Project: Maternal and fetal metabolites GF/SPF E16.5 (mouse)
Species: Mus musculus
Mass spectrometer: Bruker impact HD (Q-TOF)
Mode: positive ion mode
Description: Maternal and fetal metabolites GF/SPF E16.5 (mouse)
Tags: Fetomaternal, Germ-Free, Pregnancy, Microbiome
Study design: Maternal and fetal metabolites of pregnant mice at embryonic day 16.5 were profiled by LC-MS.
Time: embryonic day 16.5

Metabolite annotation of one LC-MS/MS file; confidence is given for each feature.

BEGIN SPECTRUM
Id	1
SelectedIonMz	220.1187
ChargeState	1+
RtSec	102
87.0826;2
90.0555;21 C3H8NO2+
91.0617;1
98.0247;1
103.0741;1 C5H11O2+
116.0310;1
124.0750;3 C7H10NO+ loss of C2H8O4
131.0725;1
142.0874;3
184.0972;4 C9H14NO3+ loss of 2 H2O
185.1039;1
202.1078;11 C9H16NO4+ loss of H2O
203.1104;2
220.1187;100 C9H18NO5+ precursor
END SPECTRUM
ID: [M+H]+ of C9H17NO5. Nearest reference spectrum pantothenic acid, CC(C)(CO)C(O)C(=O)NCCC(=O)O; the fit is partial, so an isomer is as likely.

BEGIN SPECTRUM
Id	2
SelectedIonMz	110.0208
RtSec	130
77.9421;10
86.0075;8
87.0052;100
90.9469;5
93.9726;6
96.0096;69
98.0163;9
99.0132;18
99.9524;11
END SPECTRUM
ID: Unknown.

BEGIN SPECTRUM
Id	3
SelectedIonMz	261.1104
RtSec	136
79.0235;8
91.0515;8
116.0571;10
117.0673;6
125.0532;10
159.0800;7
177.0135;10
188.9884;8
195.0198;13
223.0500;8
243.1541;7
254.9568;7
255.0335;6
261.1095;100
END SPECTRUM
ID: No annotation.

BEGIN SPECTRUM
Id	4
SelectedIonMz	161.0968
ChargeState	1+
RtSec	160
78.9486;6
91.0554;7
128.0612;7 C10H8+•
129.0687;51 C10H9+ loss of CH4O
130.0205;5
131.0828;24
143.0862;11 C11H11+ loss of H2O
161.0945;100 C11H13O+ precursor
END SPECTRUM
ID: Ion formula C11H13O+; adduct and structure open. Estimated probability 0.97.

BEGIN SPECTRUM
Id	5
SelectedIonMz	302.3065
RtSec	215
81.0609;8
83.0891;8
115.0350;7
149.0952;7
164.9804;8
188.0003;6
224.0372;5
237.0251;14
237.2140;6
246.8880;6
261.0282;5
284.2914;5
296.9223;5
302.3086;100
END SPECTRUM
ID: Unassigned.

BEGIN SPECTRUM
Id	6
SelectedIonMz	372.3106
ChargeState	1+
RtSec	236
85.0293;33 C4H5O2+
88.0369;3
109.1041;3
144.1028;5
171.0540;3
191.1158;4
211.2074;7
270.1070;3
313.2424;3
325.8451;5
332.9354;4
339.0128;4
342.3484;3
372.3115;100 C21H42NO4+ precursor
END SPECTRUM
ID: Ion formula C21H42NO4+; adduct and structure open. Estimated probability 0.98.

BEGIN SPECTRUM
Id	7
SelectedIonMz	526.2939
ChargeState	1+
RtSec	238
79.0548;5 C6H7+
107.0506;4
131.0842;5 C10H11+
145.1010;3
385.2729;100 C25H37O3+
386.2778;20
387.2882;4
524.2776;8
526.2910;25 C27H45NO7P+ precursor
END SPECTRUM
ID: LPE 22:6, C27H44NO7P, [M+H]+; lysophosphatidylethanolamine by its class-specific fragments.

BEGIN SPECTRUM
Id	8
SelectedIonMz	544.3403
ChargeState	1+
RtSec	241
124.9999;7 C2H6O4P+
184.0741;100
185.0764;8
361.2745;4 C23H37O3+
544.3408;75 C28H51NO7P+ precursor
END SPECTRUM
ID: lysophosphatidylcholine; LPC 20:4; C28H50NO7P; [M+H]+.

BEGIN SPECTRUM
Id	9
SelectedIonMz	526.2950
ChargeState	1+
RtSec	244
93.0696;2 C7H9+
145.1031;3
175.1490;3
198.0532;2
311.2377;4 C22H31O+
354.2776;2
385.2747;39 C25H37O3+
386.2781;5
465.2374;2 C25H38O6P+ loss of C2H7NO
481.2351;3 C25H38O7P+ loss of C2H7N
508.2834;16 C27H43NO6P+ loss of H2O
509.2853;2
524.2674;4
526.2930;100 C27H45NO7P+ precursor
END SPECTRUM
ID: lysophosphatidylethanolamine; LPE 22:6; C27H44NO7P; [M+H]+.

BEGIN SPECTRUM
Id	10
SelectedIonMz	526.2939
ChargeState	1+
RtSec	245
131.0861;2 C10H11+
135.0834;1
173.0201;2 C3H10O6P+
198.0529;2
216.0617;3 C5H15NO6P+
311.2356;2
354.2816;6
385.2744;31 C25H37O3+
386.2774;5
508.2860;18
509.2876;6
524.2294;1
524.2733;7
526.2944;100 C27H45NO7P+ precursor
END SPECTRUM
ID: [M+H]+ of LPE 22:6, C27H44NO7P (rule-based lipid annotation).

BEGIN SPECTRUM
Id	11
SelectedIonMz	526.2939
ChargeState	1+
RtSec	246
81.0705;3 C6H9+
98.9825;3
121.1023;2
131.0839;2
133.1034;3
354.2801;6 C24H36NO+
385.2740;39 C25H37O3+
386.2802;11
481.2378;4
508.2833;21 C27H43NO6P+ loss of H2O
509.2870;4
510.2993;2
524.2788;8
526.2938;100 C27H45NO7P+ precursor
END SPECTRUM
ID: Level 3: LPE 22:6 | C27H44NO7P | [M+H]+.

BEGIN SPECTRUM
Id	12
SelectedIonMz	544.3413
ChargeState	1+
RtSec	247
104.1079;22
105.1101;3
124.9995;4 C2H6O4P+
184.0742;83 C12H10NO+
185.0762;4
258.1142;3
526.3271;5 C28H49NO6P+ loss of H2O
544.3402;100 C28H51NO7P+ precursor
END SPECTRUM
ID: Level 3: LPC 20:4 | C28H50NO7P | [M+H]+.

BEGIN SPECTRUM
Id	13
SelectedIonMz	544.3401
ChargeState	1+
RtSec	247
104.1074;15 C5H14NO+
125.0006;4 C2H6O4P+
184.0744;43 C12H10NO+
185.0768;3
258.1102;2
526.3303;3 C28H49NO6P+ loss of H2O
544.3401;100 C28H51NO7P+ precursor
END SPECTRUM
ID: Lipid: LPC 20:4 (C28H50NO7P, [M+H]+).

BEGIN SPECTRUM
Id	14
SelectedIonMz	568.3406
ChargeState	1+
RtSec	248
86.0971;3 C5H12N+
88.0404;2
104.1075;15 C5H14NO+
106.0492;3 C3H8NO3+
125.0008;5
184.0738;62
258.1081;2
385.2742;7 C25H37O3+
386.2751;2
507.2477;2
508.2547;2
550.3321;3
566.3187;6
568.3403;100 C30H51NO7P+ precursor
END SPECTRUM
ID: Level 3: LPC 22:6 | C30H50NO7P | [M+H]+.

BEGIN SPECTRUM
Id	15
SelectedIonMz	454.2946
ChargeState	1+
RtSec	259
282.2875;8
299.8403;8
313.2744;100 C19H37O3+
364.9990;8
376.8989;8
389.9306;10
393.2328;8
393.7621;7
402.2954;8
404.3950;7
406.3367;10
436.2848;23
437.2905;12
454.2958;95 C21H45NO7P+ precursor
END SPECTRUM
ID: [M+H]+ of LPE 16:0, C21H44NO7P (rule-based lipid annotation).

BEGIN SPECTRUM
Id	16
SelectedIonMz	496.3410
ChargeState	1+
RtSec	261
104.1071;11 C5H14NO+
105.1047;2
125.0006;3 C2H6O4P+
184.0746;48 C12H10NO+
185.0751;2
478.3314;3
496.3414;100 C24H51NO7P+ precursor
END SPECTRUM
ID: [M+H]+ of LPC 16:0, C24H50NO7P (rule-based lipid annotation).

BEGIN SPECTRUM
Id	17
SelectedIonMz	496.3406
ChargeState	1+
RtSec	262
86.0970;2
104.1077;14 C5H14NO+
124.9997;4 C2H6O4P+
184.0742;44 C12H10NO+
185.0774;2
313.2750;2
478.3306;4 C24H49NO6P+ loss of H2O
496.3413;100 C24H51NO7P+ precursor
END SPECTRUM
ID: lysophosphatidylcholine; LPC 16:0; C24H50NO7P; [M+H]+.

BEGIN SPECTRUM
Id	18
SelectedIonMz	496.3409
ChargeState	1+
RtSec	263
104.1078;13 C5H14NO+
125.0012;3
184.0741;45 C12H10NO+
185.0778;3
258.1085;2
313.2762;2
478.3294;4 C24H49NO6P+ loss of H2O
496.3406;100 C24H51NO7P+ precursor
END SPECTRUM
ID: [M+H]+ of LPC 16:0, C24H50NO7P (rule-based lipid annotation). The spectrum gives chain length, not branching or attachment site.

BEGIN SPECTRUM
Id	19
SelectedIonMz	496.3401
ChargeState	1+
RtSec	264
86.0965;2 C5H12N+
104.1079;15
125.0000;2 C2H6O4P+
184.0744;45 C12H10NO+
185.0788;2
258.1112;2
313.2781;2
478.3261;3 C24H49NO6P+ loss of H2O
496.3408;100 C24H51NO7P+ precursor
END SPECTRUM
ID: Fragments are those of a lysophosphatidylcholine. Mass fits LPC 16:0, C24H50NO7P, as [M+H]+.

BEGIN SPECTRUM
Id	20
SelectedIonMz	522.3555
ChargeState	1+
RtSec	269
125.0003;5 C2H6O4P+
184.0741;100
185.0786;6
522.3566;71 C26H53NO7P+ precursor
END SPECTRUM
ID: Ion formula C26H53NO7P+; adduct and structure open. Likely class: Glycerophospholipids. Estimated probability 1.00.

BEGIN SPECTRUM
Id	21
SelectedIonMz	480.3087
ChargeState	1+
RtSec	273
121.1012;6 C9H13+
216.0658;8
219.0739;9
252.0663;7
252.9895;8
308.2943;19 C20H38NO+
319.1329;8
339.2909;50
340.2944;20
436.8759;11
455.2292;9
462.2973;14 C23H45NO6P+ loss of H2O
465.2292;8
480.3072;100 C23H47NO7P+ precursor
END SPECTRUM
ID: Lipid: LPE 18:1 (C23H46NO7P, [M+H]+). Double-bond position and branching are not determined.

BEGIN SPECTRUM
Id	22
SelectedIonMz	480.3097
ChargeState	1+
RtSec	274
190.2413;4
198.0555;6
247.2369;4
260.8161;4
308.2930;4 C20H38NO+
339.2906;45 C21H39O3+
340.2927;10
350.7364;5
361.3689;5
398.0164;5
419.2529;7 C21H40O6P+ loss of C2H7NO
462.3038;37
463.2962;7
480.3076;100 C23H47NO7P+ precursor
END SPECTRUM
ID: Fragments are those of a lysophosphatidylethanolamine. Mass fits LPE 18:1, C23H46NO7P, as [M+H]+. The chain is known only by its carbons and double bonds.

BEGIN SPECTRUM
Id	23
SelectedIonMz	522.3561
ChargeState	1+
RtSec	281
86.0970;2 C5H12N+
104.1086;16
106.0515;6
155.0183;4
173.0214;2
184.0739;60
339.2887;31 C21H39O3+
340.2913;3
341.3019;3 C21H41O3+
352.2915;3
419.2635;3
504.3468;3 C26H51NO6P+ loss of H2O
506.2901;6
522.3558;100 C26H53NO7P+ precursor
END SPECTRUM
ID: Ion formula C26H53NO7P+; adduct and structure open. Likely class: Glycerophospholipids. Estimated probability 1.00.

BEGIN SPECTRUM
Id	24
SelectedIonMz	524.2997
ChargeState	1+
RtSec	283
88.0402;20
104.1080;13
106.0512;18
155.0094;11 C3H8O5P+
173.0216;6
184.0745;29 C12H10NO+
339.2887;100 C21H39O3+
340.2899;14
352.2850;13 C21H38NO3+
419.2664;13 C24H37NO5+•
504.3494;9
506.2843;31 C24H45NO8P+ loss of H2O
522.3566;90
524.2947;69 C24H47NO9P+ precursor
END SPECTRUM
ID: Ion C24H47NO9P+, likely [M+H]+ of C24H46NO9P; structure open. Likely class: Glycerophospholipids. Estimated probability 0.96.

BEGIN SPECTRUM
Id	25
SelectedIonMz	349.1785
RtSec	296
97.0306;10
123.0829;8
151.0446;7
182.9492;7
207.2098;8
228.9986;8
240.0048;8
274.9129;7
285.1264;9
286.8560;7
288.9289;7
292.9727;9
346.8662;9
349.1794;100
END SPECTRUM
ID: Not annotated.

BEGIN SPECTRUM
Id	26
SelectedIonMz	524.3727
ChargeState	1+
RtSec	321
104.1088;22
184.0736;51 C5H15NO4P+
185.0787;6
189.0047;2
223.0181;2
295.1893;2
318.1260;2
336.9186;2
341.3070;2
452.9166;2
477.7486;2
506.3647;5
522.7883;3
524.3735;100 C26H55NO7P+ precursor
END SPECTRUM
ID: Ion formula C26H55NO7P+; adduct and structure open. Likely class: Glycerophospholipids. Estimated probability 0.99.

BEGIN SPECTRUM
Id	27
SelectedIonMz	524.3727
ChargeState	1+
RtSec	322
86.0986;2
104.1074;15 C5H14NO+
124.9998;7 C2H6O4P+
184.0740;51
185.0760;3
341.3036;2 C21H41O3+
524.3711;100 C26H55NO7P+ precursor
END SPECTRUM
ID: Fragments are those of a lysophosphatidylcholine. Mass fits LPC 18:0, C26H54NO7P, as [M+H]+.

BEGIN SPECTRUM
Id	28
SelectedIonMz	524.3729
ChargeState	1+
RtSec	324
104.1070;19 C5H14NO+
105.1094;5
125.0032;5
184.0730;52 C5H15NO4P+
186.0800;4
239.9655;4
286.8457;3
341.3048;8 C21H41O3+
444.8109;4
451.2200;5
506.3596;4 C26H53NO6P+ loss of H2O
521.3162;4
522.3606;4
524.3719;100 C26H55NO7P+ precursor
END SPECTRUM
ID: Level 3: LPC 18:0 | C26H54NO7P | [M+H]+.

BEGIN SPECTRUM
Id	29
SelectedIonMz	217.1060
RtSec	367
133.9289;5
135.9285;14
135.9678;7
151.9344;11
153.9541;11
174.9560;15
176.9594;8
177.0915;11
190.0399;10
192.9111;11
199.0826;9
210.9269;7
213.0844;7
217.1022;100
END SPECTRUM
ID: Unknown.

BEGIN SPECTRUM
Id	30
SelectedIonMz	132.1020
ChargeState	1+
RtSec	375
86.0961;100 C5H12N+ loss of CH2O2
87.0556;11
113.9647;15
120.0242;24
132.1008;89 C6H14NO2+ precursor
END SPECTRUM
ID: Ion C6H14NO2+, likely [M+H]+ of C6H13NO2; structure open. Likely class: Carboxylic acids and derivatives. Estimated probability 0.98.
Ranked candidates for C6H13NO2 [M+H]+: 0.30 Isoleucine, CCC(C)C(N)C(=O)O; 0.04 Leucine, CC(C)CC(N)C(=O)O; 0.66 not listed

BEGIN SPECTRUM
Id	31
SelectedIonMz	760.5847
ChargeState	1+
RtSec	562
121.1023;5
124.0934;4
125.0018;20
141.0695;4 C11H9+
165.9703;5
167.1100;5
184.0746;100 C12H10NO+
185.0820;3
232.0232;6
558.2565;4
601.5507;4
757.9992;5
758.5780;9
760.5856;28 C42H83NO8P+ precursor
END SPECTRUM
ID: phosphatidylcholine; PC 34:1; C42H82NO8P; [M+H]+.

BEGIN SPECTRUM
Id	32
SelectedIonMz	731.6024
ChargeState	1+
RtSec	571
125.0013;14
133.0731;4
184.0746;100 C12H10NO+
185.0809;4
187.0297;3
211.0743;4 C14H11O2+
359.1140;4
359.7911;4
391.2137;4
504.7979;4
551.5974;4
562.9149;4
728.5498;4
731.6081;45 C41H84N2O6P+ precursor
END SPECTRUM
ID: Level 3: SM 36:1;O2 | C41H83N2O6P | [M+H]+.

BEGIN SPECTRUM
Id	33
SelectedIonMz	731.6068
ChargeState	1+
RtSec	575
125.0008;10
184.0745;100 C12H10NO+
185.0758;5
731.6078;21 C41H84N2O6P+ precursor
END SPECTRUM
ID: Lipid: SM 36:1;O2 (C41H83N2O6P, [M+H]+).
